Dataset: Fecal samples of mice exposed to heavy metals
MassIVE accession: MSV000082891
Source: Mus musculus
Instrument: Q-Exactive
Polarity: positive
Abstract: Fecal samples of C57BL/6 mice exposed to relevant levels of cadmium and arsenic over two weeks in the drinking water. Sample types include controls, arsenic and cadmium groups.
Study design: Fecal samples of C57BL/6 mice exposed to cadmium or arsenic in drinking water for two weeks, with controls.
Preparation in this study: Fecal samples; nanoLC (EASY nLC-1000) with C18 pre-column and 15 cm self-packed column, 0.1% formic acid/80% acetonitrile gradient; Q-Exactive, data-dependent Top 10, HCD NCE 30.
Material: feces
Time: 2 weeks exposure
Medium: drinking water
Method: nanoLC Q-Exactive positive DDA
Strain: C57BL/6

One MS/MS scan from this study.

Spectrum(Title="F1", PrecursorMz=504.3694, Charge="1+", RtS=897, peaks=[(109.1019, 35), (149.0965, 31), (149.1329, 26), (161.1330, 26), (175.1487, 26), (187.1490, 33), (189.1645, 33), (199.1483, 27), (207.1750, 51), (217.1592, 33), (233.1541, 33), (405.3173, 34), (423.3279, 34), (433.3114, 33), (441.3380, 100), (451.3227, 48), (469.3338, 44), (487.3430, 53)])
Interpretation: Ion formula C30H50NO5+; adduct and structure open. Likely class: Prenol lipids. Estimated probability 1.00.
Assigned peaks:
m/z 487.3430 C30H47O5+ loss of NH3
m/z 469.3338 C30H45O4+ loss of H2O + NH3
m/z 451.3227 C30H43O3+ loss of 2 H2O + NH3
m/z 441.3380 C29H45O3+ loss of CH5NO2
m/z 433.3114 C30H41O2+ loss of H9NO3
m/z 423.3279 C29H43O2+ loss of CH7NO3
m/z 405.3173 C29H41O+ loss of CH9NO4
m/z 233.1541 C15H21O2+
m/z 217.1592 C15H21O+
m/z 207.1750 C14H23O+
m/z 199.1483 C15H19+
m/z 189.1645 C14H21+
m/z 187.1490 C14H19+
m/z 175.1487 C13H19+
m/z 161.1330 C12H17+
m/z 149.1329 C11H17+
m/z 149.0965 C10H13O+
m/z 109.1019 C8H13+
